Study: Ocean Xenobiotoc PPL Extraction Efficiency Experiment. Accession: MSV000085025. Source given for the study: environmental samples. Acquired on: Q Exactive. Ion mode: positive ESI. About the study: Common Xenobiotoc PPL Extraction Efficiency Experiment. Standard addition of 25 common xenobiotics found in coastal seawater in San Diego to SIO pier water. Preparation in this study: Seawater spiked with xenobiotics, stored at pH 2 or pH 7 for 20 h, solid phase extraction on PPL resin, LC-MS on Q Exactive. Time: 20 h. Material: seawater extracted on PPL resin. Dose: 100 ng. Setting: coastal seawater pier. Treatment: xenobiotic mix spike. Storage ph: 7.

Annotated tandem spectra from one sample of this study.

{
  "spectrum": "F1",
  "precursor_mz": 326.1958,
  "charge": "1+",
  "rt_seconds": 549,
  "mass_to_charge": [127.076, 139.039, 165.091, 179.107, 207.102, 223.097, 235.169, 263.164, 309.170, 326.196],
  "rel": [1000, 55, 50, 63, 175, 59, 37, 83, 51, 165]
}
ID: The ion is C17H28NO5+. Confidence 0.99.
Annotated peaks: 127.076: C7H11O2+ loss of C10H17NO3; 139.039: C7H7O3+ loss of C10H21NO2; 165.091: C10H13O2+ loss of C7H15NO3; 179.107: C11H15O2+ loss of C6H13NO3; 207.102: C12H15O3+ loss of C5H13NO2; 223.097: C12H15O4+ loss of C5H13NO; 263.164: C16H23O3+ loss of CH5NO2; 309.170: C17H25O5+ loss of NH3; 326.196: C17H28NO5+ precursor

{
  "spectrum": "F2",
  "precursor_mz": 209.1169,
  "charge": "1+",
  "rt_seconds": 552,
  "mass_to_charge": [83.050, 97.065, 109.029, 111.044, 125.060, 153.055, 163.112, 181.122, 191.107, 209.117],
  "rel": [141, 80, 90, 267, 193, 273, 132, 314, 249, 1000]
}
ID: The ion is C12H17O3+. Confidence 1.00.
Annotated peaks: 83.050: C5H7O+ loss of C7H10O2; 97.065: C6H9O+ loss of C6H8O2; 109.029: C6H5O2+ loss of C6H12O; 111.044: C6H7O2+ loss of C6H10O; 125.060: C7H9O2+ loss of C5H8O; 153.055: C8H9O3+ loss of C4H8; 163.112: C11H15O+ loss of CH2O2; 181.122: C11H17O2+ loss of CO; 191.107: C12H15O2+ loss of H2O; 209.117: C12H17O3+ precursor

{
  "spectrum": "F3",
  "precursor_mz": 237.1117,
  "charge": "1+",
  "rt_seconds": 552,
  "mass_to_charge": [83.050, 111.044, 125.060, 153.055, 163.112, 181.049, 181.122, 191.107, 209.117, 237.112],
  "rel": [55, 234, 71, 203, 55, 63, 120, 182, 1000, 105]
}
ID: The ion is C13H17O4+. Confidence 0.99.
Annotated peaks: 83.050: C5H7O+ loss of C8H10O3; 111.044: C6H7O2+ loss of C7H10O2; 125.060: C7H9O2+ loss of C6H8O2; 153.055: C8H9O3+ loss of C5H8O; 163.112: C11H15O+ loss of C2H2O3; 181.049: C9H9O4+ loss of C4H8; 181.122: C11H17O2+ loss of C2O2; 191.107: C12H15O2+ loss of CH2O2; 209.117: C12H17O3+ loss of CO; 237.112: C13H17O4+ precursor

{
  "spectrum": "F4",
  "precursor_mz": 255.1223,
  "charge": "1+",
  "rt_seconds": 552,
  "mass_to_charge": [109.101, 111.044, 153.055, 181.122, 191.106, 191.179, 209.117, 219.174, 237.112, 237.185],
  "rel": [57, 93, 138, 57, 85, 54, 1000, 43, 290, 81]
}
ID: C13H19O5+; most likely C13H18O5 as [M+H]+. No structure assigned. Confidence 0.99.
Annotated peaks: 109.101: C8H13+ loss of C5H6O5; 111.044: C6H7O2+ loss of C7H12O3; 153.055: C8H9O3+ loss of C5H10O2; 181.122: C11H17O2+ loss of C2H2O3; 191.106: C12H15O2+ loss of CH2O2 + H2O; 209.117: C12H17O3+ loss of CH2O2; 237.112: C13H17O4+ loss of H2O

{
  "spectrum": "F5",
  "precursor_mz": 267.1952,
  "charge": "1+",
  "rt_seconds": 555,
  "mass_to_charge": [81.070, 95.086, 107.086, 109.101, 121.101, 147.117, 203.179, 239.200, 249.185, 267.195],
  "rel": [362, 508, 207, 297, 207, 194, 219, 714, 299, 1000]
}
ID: The ion is C16H27O3+. Confidence 0.99.
Annotated peaks: 81.070: C6H9+ loss of C10H18O3; 95.086: C7H11+ loss of C9H16O3; 107.086: C8H11+ loss of C8H16O3; 109.101: C8H13+ loss of C8H14O3; 147.117: C11H15+ loss of C5H12O3; 203.179: C15H23+ loss of CH2O2 + H2O; 239.200: C15H27O2+ loss of CO; 249.185: C16H25O2+ loss of H2O; 267.195: C16H27O3+ precursor

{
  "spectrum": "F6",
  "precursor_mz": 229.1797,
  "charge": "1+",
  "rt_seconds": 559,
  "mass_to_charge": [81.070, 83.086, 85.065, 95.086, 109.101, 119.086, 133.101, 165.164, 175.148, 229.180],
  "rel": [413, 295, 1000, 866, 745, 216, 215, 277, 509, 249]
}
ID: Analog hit: Brassylic acid | O=C(O)CCCCCCCCCCCC(=O)O | [M+H-H2O]+ | delta +2.0157 | +H2. That gives C13H25O3+. Likely change: two more hydrogens (a reduced form). The link is tentative.
Annotated peaks: 81.070: C6H9+ loss of C7H16O3; 83.086: C6H11+ loss of C7H14O3; 85.065: C5H9O+ loss of C8H16O2; 95.086: C7H11+ loss of C6H14O3; 109.101: C8H13+ loss of C5H12O3; 119.086: C9H11+ loss of C4H14O3; 165.164: C12H21+ loss of CH2O2 + H2O; 175.148: C13H19+ loss of 3 H2O; 229.180: C13H25O3+ precursor

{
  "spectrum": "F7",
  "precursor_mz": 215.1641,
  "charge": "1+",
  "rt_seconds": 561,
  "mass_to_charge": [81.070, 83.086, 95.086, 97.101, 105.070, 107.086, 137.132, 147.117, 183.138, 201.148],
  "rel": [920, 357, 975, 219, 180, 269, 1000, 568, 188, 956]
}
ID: C12H23O3+; most likely C12H22O3 as [M+H]+. No structure assigned. Confidence 1.00.
Annotated peaks: 81.070: C6H9+ loss of C6H14O3; 83.086: C6H11+ loss of C6H12O3; 95.086: C7H11+ loss of C5H12O3; 97.101: C7H13+ loss of C5H10O3; 105.070: C8H9+ loss of C4H14O3; 107.086: C8H11+ loss of C4H12O3; 137.132: C10H17+ loss of C2H6O3; 147.117: C11H15+ loss of CH8O3; 183.138: C11H19O2+ loss of CH4O; 201.148: C11H21O3+ loss of CH2

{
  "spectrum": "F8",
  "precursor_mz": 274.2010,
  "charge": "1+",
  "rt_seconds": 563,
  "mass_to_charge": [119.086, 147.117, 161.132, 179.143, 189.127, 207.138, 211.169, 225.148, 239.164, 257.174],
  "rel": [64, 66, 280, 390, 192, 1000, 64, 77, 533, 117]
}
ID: C14H28NO4+; most likely C14H24O4 as [M+NH4]+. No structure assigned. Confidence 0.98.
Annotated peaks: 119.086: C9H11+ loss of C5H17NO4; 147.117: C11H15+ loss of C3H13NO4; 161.132: C12H17+ loss of C2H11NO4; 179.143: C12H19O+ loss of C2H9NO3; 189.127: C13H17O+ loss of CH11NO3; 207.138: C13H19O2+ loss of CH9NO2; 211.169: C13H23O2+ loss of CH5NO2; 225.148: C13H21O3+ loss of CH7NO; 239.164: C14H23O3+ loss of H2O + NH3

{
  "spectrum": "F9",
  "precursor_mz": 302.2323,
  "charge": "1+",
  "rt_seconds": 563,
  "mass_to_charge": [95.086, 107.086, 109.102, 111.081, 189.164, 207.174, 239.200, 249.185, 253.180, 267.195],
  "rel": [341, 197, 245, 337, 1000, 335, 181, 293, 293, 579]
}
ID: C16H32NO4+; most likely C16H28O4 as [M+NH4]+. No structure assigned. Confidence 0.94.
Annotated peaks: 95.086: C7H11+; 107.086: C8H11+ loss of C8H21NO4; 109.102: C8H13+ loss of C8H19NO4; 111.081: C7H11O+ loss of C9H21NO3; 189.164: C14H21+ loss of C2H11NO4; 207.174: C14H23O+ loss of C2H9NO3; 239.200: C15H27O2+ loss of CH5NO2; 249.185: C16H25O2+ loss of 2 H2O + NH3; 253.180: C15H25O3+ loss of CH7NO; 267.195: C16H27O3+ loss of H2O + NH3

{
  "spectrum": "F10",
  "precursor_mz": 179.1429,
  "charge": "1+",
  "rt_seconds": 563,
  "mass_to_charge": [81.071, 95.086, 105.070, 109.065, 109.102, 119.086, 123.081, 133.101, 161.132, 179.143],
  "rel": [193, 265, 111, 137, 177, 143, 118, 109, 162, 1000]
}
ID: The ion is C12H19O+. Confidence 1.00.
Annotated peaks: 81.071: C6H9+ loss of C6H10O; 95.086: C7H11+ loss of C5H8O; 105.070: C8H9+ loss of C4H10O; 109.065: C7H9O+ loss of C5H10; 109.102: C8H13+ loss of C4H6O; 119.086: C9H11+ loss of C3H8O; 123.081: C8H11O+ loss of C4H8; 161.132: C12H17+ loss of H2O; 179.143: C12H19O+ precursor

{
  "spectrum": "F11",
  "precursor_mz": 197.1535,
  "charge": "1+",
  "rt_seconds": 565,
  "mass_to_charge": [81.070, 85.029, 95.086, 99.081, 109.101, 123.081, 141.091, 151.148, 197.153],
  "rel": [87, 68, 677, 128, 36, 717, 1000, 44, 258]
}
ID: The ion is C12H21O2+. Confidence 1.00.
Annotated peaks: 81.070: C6H9+ loss of C6H12O2; 85.029: C4H5O2+ loss of C8H16; 95.086: C7H11+ loss of C5H10O2; 99.081: C6H11O+ loss of C6H10O; 123.081: C8H11O+ loss of C4H10O; 141.091: C8H13O2+ loss of C4H8; 151.148: C11H19+ loss of CH2O2; 197.153: C12H21O2+ precursor

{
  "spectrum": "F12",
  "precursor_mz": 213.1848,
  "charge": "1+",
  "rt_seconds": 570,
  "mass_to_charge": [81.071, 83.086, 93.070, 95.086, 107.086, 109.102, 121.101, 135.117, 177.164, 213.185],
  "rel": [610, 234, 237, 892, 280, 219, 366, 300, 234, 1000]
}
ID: C13H25O2+; most likely C13H24O2 as [M+H]+. No structure assigned. Confidence 0.91.
Annotated peaks: 81.071: C6H9+ loss of C7H16O2; 83.086: C6H11+ loss of C7H14O2; 93.070: C7H9+ loss of C6H16O2; 95.086: C7H11+ loss of C6H14O2; 107.086: C8H11+ loss of C5H14O2; 109.102: C8H13+ loss of C5H12O2; 135.117: C10H15+ loss of C3H10O2; 177.164: C13H21+ loss of 2 H2O; 213.185: C13H25O2+ precursor

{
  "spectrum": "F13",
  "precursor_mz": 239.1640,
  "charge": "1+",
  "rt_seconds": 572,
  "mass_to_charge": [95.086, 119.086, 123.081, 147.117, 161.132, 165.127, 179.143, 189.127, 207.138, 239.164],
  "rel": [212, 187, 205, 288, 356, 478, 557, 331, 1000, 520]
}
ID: The ion is C14H23O3+. Confidence 1.00.
Annotated peaks: 95.086: C7H11+ loss of C7H12O3; 119.086: C9H11+ loss of C5H12O3; 123.081: C8H11O+ loss of C6H12O2; 147.117: C11H15+ loss of C3H8O3; 161.132: C12H17+ loss of C2H6O3; 165.127: C11H17O+ loss of C3H6O2; 179.143: C12H19O+ loss of C2H4O2; 189.127: C13H17O+ loss of CH6O2; 207.138: C13H19O2+ loss of CH4O; 239.164: C14H23O3+ precursor

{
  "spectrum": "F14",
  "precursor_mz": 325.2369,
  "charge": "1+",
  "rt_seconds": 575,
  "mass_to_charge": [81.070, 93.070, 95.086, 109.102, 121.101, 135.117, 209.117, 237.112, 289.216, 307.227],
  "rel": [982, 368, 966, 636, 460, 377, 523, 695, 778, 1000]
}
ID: The ion is C19H33O4+. Confidence 1.00.
Annotated peaks: 81.070: C6H9+; 93.070: C7H9+; 95.086: C7H11+; 109.102: C8H13+; 135.117: C10H15+ loss of C9H18O4; 209.117: C12H17O3+ loss of C7H16O; 307.227: C19H31O3+ loss of H2O

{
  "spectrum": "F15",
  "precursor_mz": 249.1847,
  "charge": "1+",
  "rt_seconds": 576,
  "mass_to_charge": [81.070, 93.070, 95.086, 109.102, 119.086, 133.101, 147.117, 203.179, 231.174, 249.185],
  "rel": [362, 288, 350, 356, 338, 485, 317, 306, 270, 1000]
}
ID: The ion is C16H25O2+. Confidence 1.00.
Annotated peaks: 81.070: C6H9+ loss of C10H16O2; 93.070: C7H9+ loss of C9H16O2; 95.086: C7H11+ loss of C9H14O2; 109.102: C8H13+ loss of C8H12O2; 119.086: C9H11+ loss of C7H14O2; 147.117: C11H15+ loss of C5H10O2; 203.179: C15H23+ loss of CH2O2; 231.174: C16H23O+ loss of H2O; 249.185: C16H25O2+ precursor

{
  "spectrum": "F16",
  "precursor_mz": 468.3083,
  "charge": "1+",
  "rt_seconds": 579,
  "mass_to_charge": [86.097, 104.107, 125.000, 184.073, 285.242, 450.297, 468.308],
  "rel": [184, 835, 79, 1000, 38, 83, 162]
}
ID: Level 3: LPC 14:0 | C22H46NO7P | [M+H]+. Branching and the place of the chain on the backbone are not determined.
Annotated peaks: 86.097: C5H12N+; 104.107: C5H14NO+; 125.000: C2H6O4P+; 184.073: C5H15NO4P+; 468.308: C22H47NO7P+ precursor

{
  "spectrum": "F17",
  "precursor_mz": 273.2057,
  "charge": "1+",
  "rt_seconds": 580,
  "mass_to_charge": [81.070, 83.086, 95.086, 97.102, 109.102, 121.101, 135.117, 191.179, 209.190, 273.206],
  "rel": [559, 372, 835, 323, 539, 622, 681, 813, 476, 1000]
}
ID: C15H29O4+; most likely C15H28O4 as [M+H]+. No structure assigned. Class: Fatty Acyls. Confidence 0.98.
Annotated peaks: 81.070: C6H9+ loss of C9H20O4; 83.086: C6H11+ loss of C9H18O4; 95.086: C7H11+ loss of C8H18O4; 97.102: C7H13+ loss of C8H16O4; 109.102: C8H13+ loss of C7H16O4; 135.117: C10H15+ loss of C5H14O4; 191.179: C14H23+ loss of CH6O4; 209.190: C14H25O+ loss of CH2O2 + H2O; 273.206: C15H29O4+ precursor
Structure candidates for C15H28O4 [M+H]+, most likely first: Pentadecanedioic acid, O=C(O)CCCCCCCCCCCCCC(=O)O, p=0.46; something else, p=0.54

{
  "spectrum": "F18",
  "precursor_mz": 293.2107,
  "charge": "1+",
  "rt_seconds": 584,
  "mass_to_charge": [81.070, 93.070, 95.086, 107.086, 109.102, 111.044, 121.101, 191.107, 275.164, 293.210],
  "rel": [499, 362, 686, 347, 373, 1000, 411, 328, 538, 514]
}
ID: The ion is C18H29O3+. Confidence 1.00.
Annotated peaks: 81.070: C6H9+; 93.070: C7H9+; 95.086: C7H11+ loss of C11H18O3; 107.086: C8H11+ loss of C10H18O3; 109.102: C8H13+ loss of C10H16O3; 111.044: C6H7O2+ loss of C12H22O; 191.107: C12H15O2+ loss of C6H14O; 293.210: C18H29O3+ precursor

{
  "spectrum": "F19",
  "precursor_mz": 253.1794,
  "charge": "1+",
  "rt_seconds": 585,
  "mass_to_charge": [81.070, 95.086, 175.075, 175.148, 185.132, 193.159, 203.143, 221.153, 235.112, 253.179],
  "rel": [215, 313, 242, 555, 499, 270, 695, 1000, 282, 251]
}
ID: The ion is C15H25O3+. Confidence 1.00.
Annotated peaks: 81.070: C6H9+ loss of C9H16O3; 95.086: C7H11+ loss of C8H14O3; 175.148: C13H19+ loss of C2H6O3; 185.132: C14H17+ loss of CH8O3; 193.159: C13H21O+ loss of C2H4O2; 203.143: C14H19O+ loss of CH6O2; 221.153: C14H21O2+ loss of CH4O; 253.179: C15H25O3+ precursor

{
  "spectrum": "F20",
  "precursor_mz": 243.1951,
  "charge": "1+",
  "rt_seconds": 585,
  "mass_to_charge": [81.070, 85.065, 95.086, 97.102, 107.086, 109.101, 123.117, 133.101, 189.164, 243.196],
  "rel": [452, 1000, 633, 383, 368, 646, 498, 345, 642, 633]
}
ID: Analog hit: 12-Hydroxy lauric acid | O=C(O)CCCCCCCCCCCO | [M+H]+ | delta +26.0157 | +C2H2. That gives C14H26O3 ([M+H]+). Most simply C2H2 more (two carbons and a double bond), position undetermined. The scaffold is a hypothesis.
Annotated peaks: 81.070: C6H9+ loss of C8H18O3; 85.065: C5H9O+ loss of C9H18O2; 95.086: C7H11+ loss of C7H16O3; 97.102: C7H13+ loss of C7H14O3; 107.086: C8H11+ loss of C6H16O3; 109.101: C8H13+ loss of C6H14O3; 123.117: C9H15+ loss of C5H12O3; 189.164: C14H21+ loss of 3 H2O; 243.196: C14H27O3+ precursor

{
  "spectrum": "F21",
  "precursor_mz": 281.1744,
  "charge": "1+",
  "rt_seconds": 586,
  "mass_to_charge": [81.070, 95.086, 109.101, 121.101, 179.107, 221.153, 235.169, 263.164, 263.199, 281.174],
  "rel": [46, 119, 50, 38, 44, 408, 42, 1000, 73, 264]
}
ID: C16H25O4+; most likely C16H24O4 as [M+H]+. No structure assigned. Confidence 0.98.
Annotated peaks: 81.070: C6H9+; 95.086: C7H11+ loss of C9H14O4; 109.101: C8H13+ loss of C8H12O4; 179.107: C11H15O2+ loss of C5H10O2; 221.153: C14H21O2+ loss of C2H4O2; 235.169: C15H23O2+ loss of CH2O2; 263.164: C16H23O3+ loss of H2O; 281.174: C16H25O4+ precursor

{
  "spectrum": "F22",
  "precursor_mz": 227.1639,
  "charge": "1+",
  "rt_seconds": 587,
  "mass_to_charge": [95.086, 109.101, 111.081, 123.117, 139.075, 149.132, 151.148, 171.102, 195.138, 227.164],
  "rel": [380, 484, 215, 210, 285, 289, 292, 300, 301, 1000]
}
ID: C13H23O3+; most likely C13H22O3 as [M+H]+. No structure assigned. Confidence 0.94.
Annotated peaks: 95.086: C7H11+ loss of C6H12O3; 109.101: C8H13+ loss of C5H10O3; 111.081: C7H11O+ loss of C6H12O2; 123.117: C9H15+ loss of C4H8O3; 139.075: C8H11O2+ loss of C5H12O; 149.132: C11H17+ loss of C2H6O3; 151.148: C11H19+ loss of C2H4O3; 171.102: C9H15O3+ loss of C4H8; 195.138: C12H19O2+ loss of CH4O; 227.164: C13H23O3+ precursor

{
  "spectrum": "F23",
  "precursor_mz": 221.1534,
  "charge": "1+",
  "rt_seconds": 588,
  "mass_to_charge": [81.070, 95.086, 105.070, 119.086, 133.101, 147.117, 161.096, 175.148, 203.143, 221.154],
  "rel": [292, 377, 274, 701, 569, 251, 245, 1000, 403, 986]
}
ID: The ion is C14H21O2+. Confidence 1.00.
Annotated peaks: 81.070: C6H9+ loss of C8H12O2; 95.086: C7H11+ loss of C7H10O2; 105.070: C8H9+ loss of C6H12O2; 119.086: C9H11+ loss of C5H10O2; 147.117: C11H15+ loss of C3H6O2; 161.096: C11H13O+ loss of C3H8O; 175.148: C13H19+ loss of CH2O2; 203.143: C14H19O+ loss of H2O; 221.154: C14H21O2+ precursor

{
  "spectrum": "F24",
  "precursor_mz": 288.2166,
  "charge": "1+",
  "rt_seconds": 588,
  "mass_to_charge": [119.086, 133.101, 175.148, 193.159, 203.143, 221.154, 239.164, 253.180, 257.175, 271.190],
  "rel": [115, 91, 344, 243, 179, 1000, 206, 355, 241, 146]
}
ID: C15H30NO4+; most likely C15H26O4 as [M+NH4]+. No structure assigned. Confidence 0.99.
Annotated peaks: 119.086: C9H11+ loss of C6H19NO4; 175.148: C13H19+ loss of C2H11NO4; 193.159: C13H21O+ loss of C2H9NO3; 203.143: C14H19O+ loss of CH11NO3; 221.154: C14H21O2+ loss of CH9NO2; 239.164: C14H23O3+ loss of CH7NO; 253.180: C15H25O3+ loss of H2O + NH3; 257.175: C14H25O4+ loss of CH5N; 271.190: C15H27O4+ loss of NH3

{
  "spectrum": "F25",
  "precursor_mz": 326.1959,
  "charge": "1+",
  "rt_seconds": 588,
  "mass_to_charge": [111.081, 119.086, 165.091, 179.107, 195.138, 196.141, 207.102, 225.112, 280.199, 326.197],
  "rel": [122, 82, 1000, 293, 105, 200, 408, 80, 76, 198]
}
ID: The ion is C17H28NO5+. Confidence 0.92.
Annotated peaks: 111.081: C7H11O+; 119.086: C9H11+; 165.091: C10H13O2+ loss of C7H15NO3; 179.107: C11H15O2+ loss of C6H13NO3; 195.138: C12H19O2+ loss of C5H9NO3; 207.102: C12H15O3+ loss of C5H13NO2; 225.112: C12H17O4+ loss of C5H11NO; 326.197: C17H28NO5+ precursor

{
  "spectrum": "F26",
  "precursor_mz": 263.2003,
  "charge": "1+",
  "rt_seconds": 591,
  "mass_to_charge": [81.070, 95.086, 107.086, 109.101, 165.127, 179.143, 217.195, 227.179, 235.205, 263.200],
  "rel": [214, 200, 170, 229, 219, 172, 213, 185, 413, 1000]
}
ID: The ion is C17H27O2+. Confidence 1.00.
Annotated peaks: 81.070: C6H9+ loss of C11H18O2; 95.086: C7H11+ loss of C10H16O2; 107.086: C8H11+ loss of C9H16O2; 109.101: C8H13+ loss of C9H14O2; 165.127: C11H17O+ loss of C6H10O; 179.143: C12H19O+ loss of C5H8O; 217.195: C16H25+ loss of CH2O2; 227.179: C17H23+ loss of 2 H2O; 235.205: C16H27O+ loss of CO; 263.200: C17H27O2+ precursor

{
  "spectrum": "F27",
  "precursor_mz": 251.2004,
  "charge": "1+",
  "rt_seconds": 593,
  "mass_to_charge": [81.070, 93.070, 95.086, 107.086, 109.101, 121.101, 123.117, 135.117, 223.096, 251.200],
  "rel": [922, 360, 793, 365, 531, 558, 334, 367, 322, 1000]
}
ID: The ion is C16H27O2+. Confidence 1.00.
Annotated peaks: 81.070: C6H9+ loss of C10H18O2; 93.070: C7H9+ loss of C9H18O2; 95.086: C7H11+ loss of C9H16O2; 107.086: C8H11+ loss of C8H16O2; 109.101: C8H13+ loss of C8H14O2; 123.117: C9H15+ loss of C7H12O2; 135.117: C10H15+ loss of C6H12O2; 251.200: C16H27O2+ precursor

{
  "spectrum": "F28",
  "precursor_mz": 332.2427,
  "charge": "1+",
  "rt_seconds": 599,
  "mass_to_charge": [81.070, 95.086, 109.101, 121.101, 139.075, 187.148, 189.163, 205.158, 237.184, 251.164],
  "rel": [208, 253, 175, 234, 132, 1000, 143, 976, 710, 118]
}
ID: C17H34NO5+; most likely C17H30O5 as [M+NH4]+. No structure assigned. Confidence 0.99.
Annotated peaks: 81.070: C6H9+; 95.086: C7H11+; 109.101: C8H13+; 139.075: C8H11O2+ loss of C9H23NO3; 187.148: C14H19+ loss of C3H15NO5; 189.163: C14H21+ loss of C3H13NO5; 205.158: C14H21O+ loss of C3H13NO4

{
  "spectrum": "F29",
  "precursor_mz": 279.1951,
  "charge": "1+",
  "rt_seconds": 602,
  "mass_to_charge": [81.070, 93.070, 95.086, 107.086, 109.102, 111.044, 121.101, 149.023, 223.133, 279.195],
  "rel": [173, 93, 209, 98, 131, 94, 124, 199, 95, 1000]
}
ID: The ion is C17H27O3+. Confidence 1.00.
Annotated peaks: 81.070: C6H9+ loss of C11H18O3; 93.070: C7H9+ loss of C10H18O3; 95.086: C7H11+ loss of C10H16O3; 107.086: C8H11+ loss of C9H16O3; 109.102: C8H13+ loss of C9H14O3; 111.044: C6H7O2+ loss of C11H20O; 223.133: C13H19O3+ loss of C4H8; 279.195: C17H27O3+ precursor

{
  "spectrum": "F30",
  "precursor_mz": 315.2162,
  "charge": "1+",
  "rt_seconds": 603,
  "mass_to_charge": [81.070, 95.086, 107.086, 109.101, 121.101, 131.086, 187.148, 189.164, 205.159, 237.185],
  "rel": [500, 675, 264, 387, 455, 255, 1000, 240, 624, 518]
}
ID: C17H31O5+; most likely C17H30O5 as [M+H]+. No structure assigned. Confidence 0.97.
Annotated peaks: 81.070: C6H9+; 95.086: C7H11+; 107.086: C8H11+; 109.101: C8H13+; 131.086: C10H11+ loss of C7H20O5; 187.148: C14H19+ loss of C3H12O5; 189.164: C14H21+ loss of C3H10O5; 205.159: C14H21O+ loss of C3H10O4; 237.185: C15H25O2+ loss of C2H6O3

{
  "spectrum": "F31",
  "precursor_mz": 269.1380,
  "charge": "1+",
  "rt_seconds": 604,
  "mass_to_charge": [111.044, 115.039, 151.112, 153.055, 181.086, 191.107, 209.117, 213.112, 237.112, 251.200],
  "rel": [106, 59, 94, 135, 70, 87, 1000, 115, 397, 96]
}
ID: C14H21O5+; most likely C14H20O5 as [M+H]+. No structure assigned. Confidence 0.97.
Annotated peaks: 111.044: C6H7O2+ loss of C8H14O3; 115.039: C5H7O3+ loss of C9H14O2; 151.112: C10H15O+ loss of C4H6O4; 153.055: C8H9O3+ loss of C6H12O2; 181.086: C10H13O3+ loss of C4H8O2; 191.107: C12H15O2+ loss of C2H6O3; 209.117: C12H17O3+ loss of C2H4O2; 213.112: C11H17O4+ loss of C3H4O; 237.112: C13H17O4+ loss of CH4O
Structure candidates for C14H20O5 [M+H]+, most likely first: methyl 5-(4,4-dimethyl-2,6-dioxocyclohexyl)-5-oxopentanoate, COC(=O)CCCC(=O)C1C(=O)CC(C)(C)CC1=O, p=0.17; COC(=O)CC1CCOC(=O)C12CC(C)(C)CC2=O, p=0.12; COC(=O)CCC(O)=C1C(=O)CC(C)(C)C(C)C1=O (in silico), p=0.04; something else, p=0.67

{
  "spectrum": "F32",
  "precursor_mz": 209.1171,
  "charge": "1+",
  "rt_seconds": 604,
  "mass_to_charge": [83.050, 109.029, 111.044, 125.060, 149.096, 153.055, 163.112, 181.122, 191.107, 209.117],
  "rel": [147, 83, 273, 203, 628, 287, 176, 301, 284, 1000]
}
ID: The ion is C12H17O3+. Confidence 1.00. Co-elutes with F31, which gives this ion as a fragment: possibly formed in the source.
Annotated peaks: 83.050: C5H7O+ loss of C7H10O2; 109.029: C6H5O2+ loss of C6H12O; 111.044: C6H7O2+ loss of C6H10O; 125.060: C7H9O2+ loss of C5H8O; 149.096: C10H13O+ loss of C2H4O2; 153.055: C8H9O3+ loss of C4H8; 163.112: C11H15O+ loss of CH2O2; 181.122: C11H17O2+ loss of CO; 191.107: C12H15O2+ loss of H2O; 209.117: C12H17O3+ precursor

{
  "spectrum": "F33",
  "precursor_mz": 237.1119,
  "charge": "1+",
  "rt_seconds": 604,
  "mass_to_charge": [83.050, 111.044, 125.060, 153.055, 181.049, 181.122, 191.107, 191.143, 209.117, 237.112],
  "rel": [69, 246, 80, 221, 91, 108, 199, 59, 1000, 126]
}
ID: The ion is C13H17O4+. Confidence 0.99.
Annotated peaks: 83.050: C5H7O+ loss of C8H10O3; 111.044: C6H7O2+ loss of C7H10O2; 125.060: C7H9O2+ loss of C6H8O2; 153.055: C8H9O3+ loss of C5H8O; 181.049: C9H9O4+ loss of C4H8; 181.122: C11H17O2+ loss of C2O2; 191.107: C12H15O2+ loss of CH2O2; 209.117: C12H17O3+ loss of CO; 237.112: C13H17O4+ precursor

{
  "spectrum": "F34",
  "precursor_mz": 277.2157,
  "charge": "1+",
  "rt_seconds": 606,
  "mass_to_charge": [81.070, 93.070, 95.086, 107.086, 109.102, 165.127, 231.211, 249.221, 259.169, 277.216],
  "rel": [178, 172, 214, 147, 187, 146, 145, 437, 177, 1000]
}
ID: The ion is C18H29O2+. Confidence 1.00.
Annotated peaks: 81.070: C6H9+ loss of C12H20O2; 93.070: C7H9+ loss of C11H20O2; 95.086: C7H11+ loss of C11H18O2; 107.086: C8H11+ loss of C10H18O2; 109.102: C8H13+ loss of C10H16O2; 165.127: C11H17O+ loss of C7H12O; 231.211: C17H27+ loss of CH2O2; 249.221: C17H29O+ loss of CO; 277.216: C18H29O2+ precursor

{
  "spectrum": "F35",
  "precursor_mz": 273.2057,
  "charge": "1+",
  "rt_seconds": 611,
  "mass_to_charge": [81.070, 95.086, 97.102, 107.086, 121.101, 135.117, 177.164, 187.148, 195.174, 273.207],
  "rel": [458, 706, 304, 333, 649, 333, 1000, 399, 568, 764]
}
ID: C15H29O4+; most likely C15H28O4 as [M+H]+. No structure assigned. Class: Fatty Acyls. Confidence 0.95.
Annotated peaks: 81.070: C6H9+ loss of C9H20O4; 95.086: C7H11+ loss of C8H18O4; 97.102: C7H13+ loss of C8H16O4; 107.086: C8H11+ loss of C7H18O4; 135.117: C10H15+ loss of C5H14O4; 177.164: C13H21+ loss of C2H8O4; 187.148: C14H19+ loss of CH10O4; 195.174: C13H23O+ loss of C2H6O3; 273.207: C15H29O4+ precursor
Structure candidates for C15H28O4 [M+H]+, most likely first: 14-methoxy-14-oxotetradecanoic acid, COC(=O)CCCCCCCCCCCCC(=O)O, p=0.43; Pentadecanedioic acid, O=C(O)CCCCCCCCCCCCCC(=O)O, p=0.06; something else, p=0.51

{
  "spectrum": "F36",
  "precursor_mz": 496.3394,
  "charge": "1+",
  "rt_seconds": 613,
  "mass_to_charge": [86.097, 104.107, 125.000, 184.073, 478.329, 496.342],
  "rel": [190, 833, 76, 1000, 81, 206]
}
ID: Lipid: LPC 16:0 (C24H50NO7P, [M+H]+).
Annotated peaks: 86.097: C5H12N+; 104.107: C5H14NO+; 125.000: C2H6O4P+; 184.073: C5H15NO4P+; 478.329: C24H49NO6P+ loss of H2O; 496.342: C24H51NO7P+ precursor

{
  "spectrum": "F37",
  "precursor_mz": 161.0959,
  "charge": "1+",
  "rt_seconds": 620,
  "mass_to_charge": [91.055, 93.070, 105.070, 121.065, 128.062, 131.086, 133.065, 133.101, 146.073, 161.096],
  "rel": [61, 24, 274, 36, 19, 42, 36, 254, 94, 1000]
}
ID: The ion is C11H13O+. Confidence 1.00.
Annotated peaks: 91.055: C7H7+ loss of C4H6O; 93.070: C7H9+ loss of C4H4O; 105.070: C8H9+ loss of C3H4O; 121.065: C8H9O+ loss of C3H4; 131.086: C10H11+ loss of CH2O; 133.065: C9H9O+ loss of C2H4; 146.073: C10H10O+•; 161.096: C11H13O+ precursor

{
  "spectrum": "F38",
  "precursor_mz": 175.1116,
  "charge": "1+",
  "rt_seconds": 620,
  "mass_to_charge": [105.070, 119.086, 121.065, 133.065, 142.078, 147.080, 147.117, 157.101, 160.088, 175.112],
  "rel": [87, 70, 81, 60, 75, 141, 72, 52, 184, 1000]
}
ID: The ion is C12H15O+. Confidence 1.00.
Annotated peaks: 105.070: C8H9+ loss of C4H6O; 119.086: C9H11+ loss of C3H4O; 121.065: C8H9O+ loss of C4H6; 133.065: C9H9O+ loss of C3H6; 142.078: C11H10+•; 147.080: C10H11O+ loss of C2H4; 147.117: C11H15+ loss of CO; 157.101: C12H13+ loss of H2O; 160.088: C11H12O+•; 175.112: C12H15O+ precursor
